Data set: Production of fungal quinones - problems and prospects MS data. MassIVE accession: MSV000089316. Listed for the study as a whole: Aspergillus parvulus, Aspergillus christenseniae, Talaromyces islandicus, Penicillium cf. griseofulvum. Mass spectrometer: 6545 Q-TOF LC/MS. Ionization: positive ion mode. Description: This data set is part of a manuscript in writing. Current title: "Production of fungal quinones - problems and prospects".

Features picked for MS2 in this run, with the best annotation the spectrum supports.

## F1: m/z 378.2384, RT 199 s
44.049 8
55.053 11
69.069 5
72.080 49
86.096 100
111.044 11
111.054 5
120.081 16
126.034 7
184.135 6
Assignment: Likely formula C20H31N3O4 ([M+H]+, ion C20H32N3O4+). Class: Polypeptides. Estimated probability 0.97.
Annotated peaks: 44.049 C2H6N+; 55.053 C4H7+; 69.069 C5H9+; 72.080 C4H10N+; 86.096 C5H12N+; 111.044 C6H7O2+; 111.054 C5H7N2O+; 120.081 C8H10N+
Structure candidates for C20H31N3O4 [M+H]+, most likely first: Ile-Val-Phe, CCC(C)C(N)C(=O)NC(C(=O)NC(Cc1ccccc1)C(=O)O)C(C)C 25%; something else 75%

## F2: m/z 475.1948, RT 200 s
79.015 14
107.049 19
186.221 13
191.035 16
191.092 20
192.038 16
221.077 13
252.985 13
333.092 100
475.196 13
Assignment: No confident match or formula.

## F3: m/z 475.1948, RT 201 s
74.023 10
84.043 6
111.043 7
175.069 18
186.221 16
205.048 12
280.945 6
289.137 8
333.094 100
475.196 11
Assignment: Not annotated.

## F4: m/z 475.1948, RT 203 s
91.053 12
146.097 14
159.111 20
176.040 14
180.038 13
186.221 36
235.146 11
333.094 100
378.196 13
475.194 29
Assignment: Unassigned.

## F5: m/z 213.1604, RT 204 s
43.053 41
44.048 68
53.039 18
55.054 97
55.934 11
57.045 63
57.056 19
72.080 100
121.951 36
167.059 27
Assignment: Likely formula C11H20N2O2 ([M+H]+, ion C11H21N2O2+). Class: Carboxylic acids and derivatives. Estimated probability 0.93.
Annotated peaks: 43.053 C3H7+; 53.039 C4H5+; 55.054 C4H7+; 57.045 C2H5N2+; 72.080 C4H10N+

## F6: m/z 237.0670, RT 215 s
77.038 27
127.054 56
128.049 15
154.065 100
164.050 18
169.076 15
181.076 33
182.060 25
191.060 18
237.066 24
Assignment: The ion is C14H9N2O2+. Estimated probability 1.00.
Annotated peaks: 77.038 C6H5+; 127.054 C10H7+; 128.049 C9H6N+; 154.065 C11H8N+ loss of C3HNO2; 181.076 C12H9N2+ loss of C2O2; 182.060 C12H8NO+ loss of C2HNO; 191.060 C13H7N2+ loss of CH2O2; 237.066 C14H9N2O2+ precursor

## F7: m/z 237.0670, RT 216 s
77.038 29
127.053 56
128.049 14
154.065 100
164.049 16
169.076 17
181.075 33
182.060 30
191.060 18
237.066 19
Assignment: The ion is C14H9N2O2+. Estimated probability 1.00.
Annotated peaks: 77.038 C6H5+; 127.053 C10H7+; 128.049 C9H6N+; 154.065 C11H8N+ loss of C3HNO2; 181.075 C12H9N2+ loss of C2O2; 182.060 C12H8NO+ loss of C2HNO; 191.060 C13H7N2+ loss of CH2O2; 237.066 C14H9N2O2+ precursor

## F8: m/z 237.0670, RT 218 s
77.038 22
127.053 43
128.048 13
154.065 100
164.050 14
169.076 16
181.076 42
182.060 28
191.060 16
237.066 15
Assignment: Likely formula C14H8N2O2 ([M+H]+, ion C14H9N2O2+). Estimated probability 0.99.
Annotated peaks: 77.038 C6H5+; 127.053 C10H7+; 128.048 C9H6N+; 154.065 C11H8N+ loss of C3HNO2; 181.076 C12H9N2+ loss of C2O2; 182.060 C12H8NO+ loss of C2HNO; 191.060 C13H7N2+ loss of CH2O2; 237.066 C14H9N2O2+ precursor
Structure candidates for C14H8N2O2 [M+H]+, most likely first: Quinolactacide, O=C1c2c([nH]c3ccccc3c2=O)-c2cccn21 48%; 1-hydroxy-9-oxo-10H-acridine-4-carbonitrile, N#Cc1ccc(O)c2c(=O)c3ccccc3[nH]c12 3%; something else 49%

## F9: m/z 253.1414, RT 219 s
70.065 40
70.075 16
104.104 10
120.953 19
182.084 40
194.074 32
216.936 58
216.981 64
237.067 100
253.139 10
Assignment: Unknown.

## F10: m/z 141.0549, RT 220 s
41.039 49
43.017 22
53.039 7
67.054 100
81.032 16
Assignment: Likely formula C7H8O3 ([M+H]+, ion C7H9O3+). Estimated probability 0.90.
Annotated peaks: 41.039 C3H5+; 43.017 C2H3O+ loss of C5H6O2; 53.039 C4H5+ loss of C3H4O3; 67.054 C5H7+ loss of C2H2O3; 81.032 C5H5O+ loss of C2H4O2

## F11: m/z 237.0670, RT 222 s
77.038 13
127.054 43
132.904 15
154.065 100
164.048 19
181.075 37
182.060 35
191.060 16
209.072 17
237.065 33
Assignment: The ion is C14H9N2O2+. Estimated probability 1.00.
Annotated peaks: 77.038 C6H5+; 127.054 C10H7+; 154.065 C11H8N+ loss of C3HNO2; 181.075 C12H9N2+ loss of C2O2; 182.060 C12H8NO+ loss of C2HNO; 191.060 C13H7N2+ loss of CH2O2; 237.065 C14H9N2O2+ precursor

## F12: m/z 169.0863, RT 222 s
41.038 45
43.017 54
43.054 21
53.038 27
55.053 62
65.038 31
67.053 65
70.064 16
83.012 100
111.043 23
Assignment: Ion C9H13O3+; neutral C9H12O3, RDBE 4; structure open.
Annotated peaks: 41.038 C3H5+; 43.017 C2H3O+; 43.054 C3H7+; 53.038 C4H5+; 55.053 C4H7+; 65.038 C5H5+; 67.053 C5H7+; 83.012 C4H3O2+ loss of C5H10O; 111.043 C6H7O2+ loss of C3H6O

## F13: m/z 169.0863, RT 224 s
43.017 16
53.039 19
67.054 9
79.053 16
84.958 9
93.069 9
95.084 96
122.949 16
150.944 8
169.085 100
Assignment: The ion is C9H13O3+. Estimated probability 1.00.
Annotated peaks: 43.017 C2H3O+; 53.039 C4H5+; 67.054 C5H7+; 79.053 C6H7+ loss of C3H6O3; 93.069 C7H9+ loss of C2H4O3; 95.084 C7H11+ loss of C2H2O3; 169.085 C9H13O3+ precursor

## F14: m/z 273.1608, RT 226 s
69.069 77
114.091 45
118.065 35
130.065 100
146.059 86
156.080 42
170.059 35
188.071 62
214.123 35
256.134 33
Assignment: Likely formula C16H20N2O2 ([M+H]+, ion C16H21N2O2+). Class: Indoles and derivatives. Estimated probability 0.85.
Annotated peaks: 69.069 C5H9+; 114.091 C6H12NO+; 118.065 C8H8N+; 130.065 C9H8N+; 146.059 C9H8NO+; 156.080 C11H10N+; 170.059 C11H8NO+; 188.071 C11H10NO2+ loss of C5H11N; 214.123 C14H16NO+ loss of C2H5NO; 256.134 C16H18NO2+ loss of NH3
Structure candidates for C16H20N2O2 [M+H]+, most likely first: 2-amino-3-[1-(3-methylbut-2-enyl)indol-3-yl]propanoic acid, CC(C)=CCn1cc(CC(N)C(=O)O)c2ccccc21 5%; CC(C)=CCc1cccc2[nH]cc(CC(N)C(=O)O)c12 4%; 7-(3-methylbut-2-enyl)-tryptophan, CC(C)=CCc1cccc2c(CC(N)C(=O)O)c[nH]c12 3%; R-n-dmat, C=CC(C)(C)n1cc(CC(N)C(=O)O)c2ccccc21 3%; something else 85%

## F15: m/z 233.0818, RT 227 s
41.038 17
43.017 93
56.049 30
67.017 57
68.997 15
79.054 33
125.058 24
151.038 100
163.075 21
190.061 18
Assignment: Likely formula C13H12O4 ([M+H]+, ion C13H13O4+). Class: Benzopyrans. Estimated probability 0.95.
Annotated peaks: 41.038 C3H5+; 43.017 C2H3O+; 67.017 C4H3O+; 68.997 C3HO2+; 79.054 C6H7+; 125.058 C7H9O2+; 151.038 C8H7O3+ loss of C5H6O; 163.075 C10H11O2+ loss of C3H2O2; 190.061 C11H10O3+•

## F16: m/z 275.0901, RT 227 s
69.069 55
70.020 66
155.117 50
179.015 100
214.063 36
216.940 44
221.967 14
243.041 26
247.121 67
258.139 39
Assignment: Unknown.

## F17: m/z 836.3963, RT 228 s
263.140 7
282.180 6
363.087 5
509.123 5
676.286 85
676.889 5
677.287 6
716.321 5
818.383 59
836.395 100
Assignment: Not annotated.

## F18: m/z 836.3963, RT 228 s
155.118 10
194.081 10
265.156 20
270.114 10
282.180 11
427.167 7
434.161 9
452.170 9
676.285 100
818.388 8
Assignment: Unassigned.

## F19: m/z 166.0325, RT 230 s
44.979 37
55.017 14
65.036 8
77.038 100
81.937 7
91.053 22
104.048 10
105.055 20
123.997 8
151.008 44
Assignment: Best ion formula, uncertain: C8H8NOS+. Estimated probability 0.74.
Annotated peaks: 44.979 CHS+; 55.017 C3H3O+; 77.038 C6H5+ loss of C2H3NOS; 91.053 C7H7+ loss of CHNOS; 151.008 C7H5NOS+•

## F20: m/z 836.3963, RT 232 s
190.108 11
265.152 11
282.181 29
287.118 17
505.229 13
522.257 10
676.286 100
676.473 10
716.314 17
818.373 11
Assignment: Unassigned.

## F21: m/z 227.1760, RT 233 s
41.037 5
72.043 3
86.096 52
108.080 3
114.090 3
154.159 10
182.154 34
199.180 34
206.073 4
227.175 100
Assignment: The ion is C12H23N2O2+. Estimated probability 1.00.
Annotated peaks: 86.096 C5H12N+; 108.080 C7H10N+; 114.090 C6H12NO+; 154.159 C10H20N+ loss of C2H3NO2; 182.154 C11H20NO+ loss of CH3NO; 199.180 C11H23N2O+ loss of CO; 227.175 C12H23N2O2+ precursor

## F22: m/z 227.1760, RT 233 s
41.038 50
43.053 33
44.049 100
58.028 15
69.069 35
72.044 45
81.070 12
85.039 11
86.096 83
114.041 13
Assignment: Likely formula C12H22N2O2 ([M+H]+, ion C12H23N2O2+). Class: Carboxylic acids and derivatives. Estimated probability 0.97.
Annotated peaks: 41.038 C3H5+; 43.053 C3H7+; 44.049 C2H6N+; 58.028 C2H4NO+; 69.069 C5H9+; 72.044 C3H6NO+; 81.070 C6H9+; 85.039 C3H5N2O+; 86.096 C5H12N+
Structure candidates for C12H22N2O2 [M+H]+, most likely first: Cyclo(L-leucyl-leucyl), CC(C)CC1NC(=O)C(CC(C)C)NC1=O 15%; Cyclo-(Leu-Ile), CCC(C)C1N=C(O)C(CC(C)C)N=C1O 10%; something else 75%

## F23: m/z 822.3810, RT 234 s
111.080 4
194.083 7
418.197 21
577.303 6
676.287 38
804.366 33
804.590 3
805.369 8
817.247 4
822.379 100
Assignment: No annotation.

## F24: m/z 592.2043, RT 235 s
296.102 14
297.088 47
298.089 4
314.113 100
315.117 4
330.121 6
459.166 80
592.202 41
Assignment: Unassigned.

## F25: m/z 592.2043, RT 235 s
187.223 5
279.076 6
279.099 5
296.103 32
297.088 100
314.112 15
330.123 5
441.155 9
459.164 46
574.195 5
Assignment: No confident match or formula.

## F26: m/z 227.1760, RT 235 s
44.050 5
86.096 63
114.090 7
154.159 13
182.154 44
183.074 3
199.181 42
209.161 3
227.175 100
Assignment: The ion is C12H23N2O2+. Class: Carboxylic acids and derivatives. Estimated probability 1.00.
Annotated peaks: 44.050 C2H6N+; 86.096 C5H12N+; 114.090 C6H12NO+; 154.159 C10H20N+ loss of C2H3NO2; 182.154 C11H20NO+ loss of CH3NO; 199.181 C11H23N2O+ loss of CO; 227.175 C12H23N2O2+ precursor

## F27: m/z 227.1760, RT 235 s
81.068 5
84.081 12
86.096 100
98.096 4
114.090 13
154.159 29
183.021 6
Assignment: Likely formula C12H22N2O2 ([M+H]+, ion C12H23N2O2+). Class: Carboxylic acids and derivatives. Estimated probability 0.92.
Annotated peaks: 84.081 C5H10N+; 86.096 C5H12N+; 98.096 C6H12N+; 114.090 C6H12NO+; 154.159 C10H20N+ loss of C2H3NO2
Structure candidates for C12H22N2O2 [M+H]+, most likely first: Cyclo(L-leucyl-leucyl), CC(C)CC1NC(=O)C(CC(C)C)NC1=O 51%; Cyclo-(Leu-Ile), CCC(C)C1N=C(O)C(CC(C)C)N=C1O 4%; something else 45%

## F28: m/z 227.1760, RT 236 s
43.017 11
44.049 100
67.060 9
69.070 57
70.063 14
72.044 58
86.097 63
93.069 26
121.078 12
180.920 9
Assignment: Likely formula C12H22N2O2 ([M+H]+, ion C12H23N2O2+). Class: Carboxylic acids and derivatives. Estimated probability 0.92.
Annotated peaks: 43.017 C2H3O+; 44.049 C2H6N+; 69.070 C5H9+; 72.044 C3H6NO+; 86.097 C5H12N+; 93.069 C7H9+
Structure candidates for C12H22N2O2 [M+H]+, most likely first: Cyclo(L-leucyl-leucyl), CC(C)CC1NC(=O)C(CC(C)C)NC1=O 26%; Cyclo-(Leu-Ile), CCC(C)C1N=C(O)C(CC(C)C)N=C1O 19%; something else 55%

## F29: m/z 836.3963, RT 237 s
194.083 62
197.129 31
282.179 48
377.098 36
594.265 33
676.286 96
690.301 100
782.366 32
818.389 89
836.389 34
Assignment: No confident match or formula.

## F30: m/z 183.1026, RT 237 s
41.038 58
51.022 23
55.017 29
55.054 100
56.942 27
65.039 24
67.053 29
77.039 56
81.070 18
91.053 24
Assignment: Likely formula C10H14O3 ([M+H]+, ion C10H15O3+). Estimated probability 0.85.
Annotated peaks: 41.038 C3H5+; 51.022 C4H3+; 55.017 C3H3O+; 55.054 C4H7+; 65.039 C5H5+; 67.053 C5H7+; 77.039 C6H5+; 81.070 C6H9+; 91.053 C7H7+ loss of C3H8O3

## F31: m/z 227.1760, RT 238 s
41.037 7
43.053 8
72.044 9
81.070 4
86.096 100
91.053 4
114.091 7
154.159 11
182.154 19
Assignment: The ion is C12H23N2O2+. Class: Carboxylic acids and derivatives. Estimated probability 1.00.
Annotated peaks: 43.053 C3H7+; 72.044 C3H6NO+; 81.070 C6H9+; 86.096 C5H12N+; 91.053 C7H7+; 114.091 C6H12NO+; 154.159 C10H20N+ loss of C2H3NO2; 182.154 C11H20NO+ loss of CH3NO

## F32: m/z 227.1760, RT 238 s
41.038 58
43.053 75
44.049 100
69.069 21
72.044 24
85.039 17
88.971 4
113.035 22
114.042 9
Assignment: Likely formula C12H22N2O2 ([M+H]+, ion C12H23N2O2+). Class: Carboxylic acids and derivatives. Estimated probability 0.95.
Annotated peaks: 41.038 C3H5+; 43.053 C3H7+; 44.049 C2H6N+; 69.069 C5H9+; 72.044 C3H6NO+; 85.039 C3H5N2O+; 113.035 C4H5N2O2+
Structure candidates for C12H22N2O2 [M+H]+, most likely first: Cyclo(L-leucyl-leucyl), CC(C)CC1NC(=O)C(CC(C)C)NC1=O 15%; Cyclo-(Leu-Ile), CCC(C)C1N=C(O)C(CC(C)C)N=C1O 10%; something else 75%

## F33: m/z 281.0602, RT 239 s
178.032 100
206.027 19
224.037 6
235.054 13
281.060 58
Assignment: Likely formula C12H12N2O4S ([M+H]+, ion C12H13N2O4S+). Class: Carboxylic acids and derivatives. Estimated probability 0.99.
Annotated peaks: 178.032 C9H8NOS+; 206.027 C10H8NO2S+ loss of C2H5NO2; 224.037 C10H10NO3S+ loss of C2H3NO; 235.054 C11H11N2O2S+ loss of CH2O2; 281.060 C12H13N2O4S+ precursor
Structure candidates for C12H12N2O4S [M+H]+, most likely first: O=C(O)CNC(=O)C1CSC(c2ccccc2O)=N1 (in silico) 15%; something else 85%

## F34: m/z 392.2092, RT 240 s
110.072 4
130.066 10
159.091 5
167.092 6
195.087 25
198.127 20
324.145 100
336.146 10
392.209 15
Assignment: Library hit: Roquefortine D; C22H25N5O2; [M+H]+; C=CC(C)(C)C12CC3C(=O)NC(Cc4cnc[nH]4)C(=O)N3C1Nc1ccccc12. Belongs to Organoheterocyclic compounds / Indoles and derivatives.
Annotated peaks: 110.072 C5H8N3+ histidine immonium; 130.066 C9H8N+; 159.091 C10H11N2+; 167.092 C7H11N4O+; 195.087 C8H11N4O2+; 198.127 C14H16N+; 324.145 C17H18N5O2+ (*C12CC3C(=O)NC(Cc4cnc[nH]4)C(=O)N3C1Nc1ccccc12); 336.146 C18H18N5O2+ loss of C4H8; 392.209 C22H26N5O2+ precursor

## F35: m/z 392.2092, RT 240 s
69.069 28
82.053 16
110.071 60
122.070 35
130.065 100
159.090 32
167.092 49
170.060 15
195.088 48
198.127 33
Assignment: Putatively Roquefortine D (C22H25N5O2, [M+H]+): C=CC(C)(C)C12CC3C(=O)NC(Cc4cnc[nH]4)C(=O)N3C1Nc1ccccc12. (Indoles and derivatives).
Annotated peaks: 69.069 C5H9+ (*C(C)(C)C=C); 110.071 C5H8N3+ histidine immonium; 122.070 C6H8N3+; 130.065 C9H8N+; 159.090 C10H11N2+; 167.092 C7H11N4O+; 170.060 C11H8NO+; 195.088 C8H11N4O2+; 198.127 C14H16N+

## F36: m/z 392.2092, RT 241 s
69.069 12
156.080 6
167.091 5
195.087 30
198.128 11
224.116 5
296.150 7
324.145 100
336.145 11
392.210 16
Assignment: Roquefortine D, C22H25N5O2, [M+H]+, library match (level 2). SMILES C=CC(C)(C)C12CC3C(=O)NC(Cc4cnc[nH]4)C(=O)N3C1Nc1ccccc12.
Annotated peaks: 69.069 C5H9+ (*C(C)(C)C=C); 167.091 C7H11N4O+; 195.087 C8H11N4O2+; 198.128 C14H16N+; 296.150 C16H18N5O+ loss of C6H8O; 324.145 C17H18N5O2+ (*C12CC3C(=O)NC(Cc4cnc[nH]4)C(=O)N3C1Nc1ccccc12); 336.145 C18H18N5O2+ loss of C4H8; 392.210 C22H26N5O2+ precursor

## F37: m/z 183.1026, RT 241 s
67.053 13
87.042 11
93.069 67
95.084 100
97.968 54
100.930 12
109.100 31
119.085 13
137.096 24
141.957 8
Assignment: Likely formula C10H14O3 ([M+H]+, ion C10H15O3+). Estimated probability 0.93.
Annotated peaks: 67.053 C5H7+; 93.069 C7H9+ loss of C3H6O3; 95.084 C7H11+ loss of C3H4O3; 109.100 C8H13+ loss of C2H2O3; 119.085 C9H11+ loss of CH2O2 + H2O; 137.096 C9H13O+ loss of CH2O2

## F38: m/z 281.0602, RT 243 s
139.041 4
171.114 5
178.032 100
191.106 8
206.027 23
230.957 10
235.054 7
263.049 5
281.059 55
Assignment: Likely formula C12H12N2O4S ([M+H]+, ion C12H13N2O4S+). Class: Carboxylic acids and derivatives. Estimated probability 0.96.
Annotated peaks: 178.032 C9H8NOS+; 206.027 C10H8NO2S+ loss of C2H5NO2; 235.054 C11H11N2O2S+ loss of CH2O2; 263.049 C12H11N2O3S+ loss of H2O; 281.059 C12H13N2O4S+ precursor
Structure candidates for C12H12N2O4S [M+H]+, most likely first: O=C(O)CNC(=O)C1CSC(c2ccccc2O)=N1 (in silico) 15%; something else 85%
